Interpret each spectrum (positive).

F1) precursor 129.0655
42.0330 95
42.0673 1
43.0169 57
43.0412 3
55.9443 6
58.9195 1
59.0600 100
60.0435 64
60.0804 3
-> Ion formula C5H9N2O2+; adduct and structure open. (p = 1.00). Retention 17.4 min.
Annotated peaks: 60.0435 = C2H6NO+; 59.0600 = C2H7N2+; 43.0169 = C2H3O+; 42.0330 = C2H4N+

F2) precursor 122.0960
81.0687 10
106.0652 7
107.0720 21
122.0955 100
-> Ion formula C8H12N+; adduct and structure open. (p = 1.00). Retention 17.4 min.
Annotated peaks: 122.0955 = C8H12N+ precursor; 107.0720 = C7H9N+•; 106.0652 = C7H8N+; 81.0687 = C6H9+

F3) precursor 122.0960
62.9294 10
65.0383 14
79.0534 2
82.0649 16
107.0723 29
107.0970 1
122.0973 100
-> Ion C8H12N+, likely [M+H]+ of C8H11N; structure open. (p = 0.99). Retention 17.5 min.
Chance of each structure for C8H11N [M+H]+: 2,4,6-Trimethylpyridine, Cc1cc(C)nc(C)c1 44%; 3,5-Xylidine, Cc1cc(C)cc(N)c1 12%; N,N-Dimethylaniline, CN(C)c1ccccc1 8%; something else 36%
Annotated peaks: 122.0973 = C8H12N+ precursor; 107.0723 = C7H9N+•; 82.0649 = C5H8N+; 79.0534 = C6H7+; 65.0383 = C5H5+

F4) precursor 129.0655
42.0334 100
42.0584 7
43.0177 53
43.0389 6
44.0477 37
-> Ion formula C5H9N2O2+; adduct and structure open. (p = 1.00). Retention 17.5 min.
Annotated peaks: 43.0177 = C2H3O+; 42.0334 = C2H4N+

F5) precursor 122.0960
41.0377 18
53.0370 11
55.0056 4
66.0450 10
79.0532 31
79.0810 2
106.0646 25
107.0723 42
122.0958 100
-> Ion C8H12N+, likely [M+H]+ of C8H11N; structure open. Likely class: Pyridines and derivatives. (p = 0.95). Retention 17.5 min.
Chance of each structure for C8H11N [M+H]+: 2,4,6-Trimethylpyridine, Cc1cc(C)nc(C)c1 48%; 2,3,6-trimethylpyridine, Cc1ccc(C)c(C)n1 6%; something else 46%
Annotated peaks: 122.0958 = C8H12N+ precursor; 107.0723 = C7H9N+•; 106.0646 = C7H8N+; 79.0532 = C6H7+; 41.0377 = C3H5+

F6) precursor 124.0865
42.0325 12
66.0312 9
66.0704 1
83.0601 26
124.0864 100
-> Ion formula C6H10N3+; adduct and structure open. Likely class: Organonitrogen compounds. (p = 1.00). Retention 17.5 min.
Annotated peaks: 124.0864 = C6H10N3+ precursor; 83.0601 = C4H7N2+

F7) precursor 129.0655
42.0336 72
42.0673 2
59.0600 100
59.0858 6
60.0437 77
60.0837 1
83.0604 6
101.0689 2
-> Ion formula C5H9N2O2+; adduct and structure open. (p = 1.00). Retention 17.5 min.
Annotated peaks: 83.0604 = C4H7N2+; 60.0437 = C2H6NO+; 59.0600 = C2H7N2+; 42.0336 = C2H4N+

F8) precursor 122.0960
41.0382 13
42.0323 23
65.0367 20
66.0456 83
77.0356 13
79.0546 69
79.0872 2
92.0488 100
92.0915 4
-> Ion C8H12N+, likely [M+H]+ of C8H11N; structure open. (p = 0.95). Retention 17.5 min.
Chance of each structure for C8H11N [M+H]+: N,N-Dimethylaniline, CN(C)c1ccccc1 14%; 5-Ethyl-2-methylpyridine, CCc1ccc(C)nc1 12%; 2,4,6-Trimethylpyridine, Cc1cc(C)nc(C)c1 4%; something else 70%
Annotated peaks: 92.0488 = C6H6N+; 79.0546 = C6H7+; 41.0382 = C3H5+

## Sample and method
Source: Aspergillus section Flavi
MS platform: Agilent Quadrupole Time-of-Flight LC/MS
Preparation in this study: Three-point inoculation on CYA, 7 days at 25 C in the dark; plugs extracted with isopropanol:ethyl acetate (1:3) with 1% formic acid, sonicated, dried, redissolved in methanol; Agilent QTOF LC-MS/MS, positive ESI.
Sample: time: 7 days; material: agar culture plugs; medium: Czapek yeast agar (CYA); extract: isopropanol:ethyl acetate (1:3) with 1% formic acid
Study: Chemodiversity in Aspergillus section Flavi
